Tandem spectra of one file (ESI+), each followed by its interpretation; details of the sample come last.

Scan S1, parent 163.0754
72.9374 5
90.9478 2
105.0336 100 C7H5O+ loss of C3H6O
113.9637 16
131.9743 9
163.0754 26 C10H11O2+ precursor
Which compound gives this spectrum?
Ion formula C10H11O2+; adduct and structure open. tR 10.3 min.
Structure candidates, most likely first: Benzoylacetone, CC(=O)CC(=O)c1ccccc1 as [M+H]+ 0.30; Allyl benzoate, C=CCOC(=O)c1ccccc1 as [M+H]+ 0.06; 2-hydroxypropyl benzoate, CC(O)COC(=O)c1ccccc1 as [M+H-H2O]+ 0.05; 3-hydroxypropyl benzoate, O=C(OCCCO)c1ccccc1 as [M+H-H2O]+ 0.03; other 0.56

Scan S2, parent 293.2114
55.0548 11 C4H7+
67.0546 9 C5H7+
69.0703 10 C5H9+
71.0858 13 C5H11+
79.0545 11 C6H7+
81.0336 8 C5H5O+
81.0702 20 C6H9+
83.0857 12 C6H11+
93.0699 13 C7H9+
95.0493 44 C6H7O+
95.0855 28 C7H11+
97.1012 10 C7H13+
99.0803 10 C6H11O+
107.0857 16 C8H11+
109.1012 15 C8H13+
121.1011 12 C9H13+
123.0803 9 C8H11O+
135.1168 11 C10H15+
145.1011 14 C11H13+
149.0963 14 C10H13O+
151.1118 77 C10H15O+
159.1170 11 C12H15+
163.1119 18 C11H15O+
165.1279 9 C11H17O+
177.1275 12 C12H17O+
223.1320 20
275.2000 20 C18H27O2+ loss of H2O
293.2110 100 C18H29O3+ precursor
Identity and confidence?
Ion formula C18H29O3+; adduct and structure open. tR 6.6 min.

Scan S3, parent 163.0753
105.0335 100 C7H5O+ loss of C3H6O
163.0755 23 C10H11O2+ precursor
What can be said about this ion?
Ion C10H11O2+, likely [M+H]+ of C10H10O2; structure open. tR 9.3 min.
Structure candidates for C10H10O2 [M+H]+, most likely first: Benzoylacetone, CC(=O)CC(=O)c1ccccc1 0.30; Allyl benzoate, C=CCOC(=O)c1ccccc1 0.20; 1-(7-methoxycyclohepta-1,3,4,6-tetraen-1-yl)ethanone, COC1=CC=C=CC=C1C(C)=O 0.10; other 0.40

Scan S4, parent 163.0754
95.0492 3
105.0336 100 C7H5O+ loss of C3H6O
163.0753 28 C10H11O2+ precursor
What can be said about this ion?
Ion formula C10H11O2+; adduct and structure open. tR 8.8 min.
Structure candidates for C10H10O2 [M+H]+, most likely first: Allyl benzoate, C=CCOC(=O)c1ccccc1 0.29; Benzoylacetone, CC(=O)CC(=O)c1ccccc1 0.05; other 0.66

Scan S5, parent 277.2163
55.0547 10 C4H7+
57.0705 9 C4H9+
67.0546 22 C5H7+
69.0702 9 C5H9+
71.0858 11 C5H11+
79.0546 22 C6H7+
81.0700 27 C6H9+
83.0855 11 C6H11+
91.0545 10 C7H7+
93.0700 40 C7H9+
95.0857 24 C7H11+
97.1012 8 C7H13+
105.0700 14 C8H9+
107.0857 20 C8H11+
109.1012 12 C8H13+
111.0804 10 C7H11O+
119.0856 10 C9H11+
121.1010 23 C9H13+
133.1013 13 C10H13+
135.1171 24 C10H15+
145.1011 8 C11H13+
147.1172 15 C11H15+
149.1328 18 C11H17+
161.1326 12 C12H17+
163.1116 7 C11H15O+
165.1277 9 C11H17O+
259.2058 11 C18H27O+ loss of H2O
277.2166 100 C18H29O2+ precursor
Best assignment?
Ion formula C18H29O2+; adduct and structure open. tR 6.5 min.

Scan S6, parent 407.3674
69.0703 14 C5H9+
81.0701 18 C6H9+
95.0856 32 C7H11+
105.0701 9 C8H9+
107.0856 15 C8H11+
109.1013 30 C8H13+
119.0856 14 C9H11+
121.1013 17 C9H13+
123.1168 16 C9H15+
133.1012 9 C10H13+
135.1170 14 C10H15+
137.1326 11 C10H17+
145.1013 10 C11H13+
147.1171 13 C11H15+
149.1325 15 C11H17+
159.1171 9 C12H15+
161.1327 17 C12H17+
163.1485 13 C12H19+
173.1321 10 C13H17+
175.1485 18 C13H19+
177.1644 11 C13H21+
187.1484 19 C14H19+
189.1640 11 C14H21+
201.1638 14 C15H21+
203.1794 13 C15H23+
215.1800 10 C16H23+
229.1951 9 C17H25+
407.3681 100 C30H47+ precursor
Annotation?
Ion formula C30H47+; adduct and structure open. tR 6.9 min.

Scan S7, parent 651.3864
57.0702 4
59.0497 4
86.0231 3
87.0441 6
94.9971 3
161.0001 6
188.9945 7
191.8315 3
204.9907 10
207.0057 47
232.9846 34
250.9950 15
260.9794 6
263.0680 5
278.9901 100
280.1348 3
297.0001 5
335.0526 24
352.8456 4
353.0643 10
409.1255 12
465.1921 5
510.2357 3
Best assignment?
Unknown. tR 6.9 min.

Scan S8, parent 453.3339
57.0704 11 C4H9+
69.0703 8 C5H9+
71.0860 10 C5H11+
81.0702 13 C6H9+
83.0856 6 C6H11+
85.1012 4 C6H13+
89.0599 10
95.0853 10 C7H11+
97.1014 4 C7H13+
102.8668 3
107.0853 4 C8H11+
109.1018 9 C8H13+
114.1245 3
121.1017 6 C9H13+
123.1169 5 C9H15+
125.0966 6 C8H13O+
133.0860 6
135.1164 5 C10H15+
190.1374 4
194.9455 4
205.1582 5 C14H21O+
321.2796 7 C21H37O2+
389.3423 27 C26H45O2+ loss of C2HNaO
416.8647 4
417.3386 18
435.3485 17
453.3366 100 C28H46NaO3+ precursor
Annotation?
Ion formula C28H46NaO3+; adduct and structure open. Another ion of the same compound would help confirm this. tR 6.5 min.

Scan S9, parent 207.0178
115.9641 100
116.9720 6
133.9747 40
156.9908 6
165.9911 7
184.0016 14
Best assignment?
No annotation. tR 10.2 min.

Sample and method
Organism: Homo sapiens
Instrument: Q Exactive
This injection: material: saliva swab; extract: methanol-water (4:1); time: day 18; clinical group: Staphylococcus aureus device infection; treatment: bacteriophage therapy with antibiotics; method: C18 reverse phase, positive ESI, Q Exactive
Data set: Bacteriophage
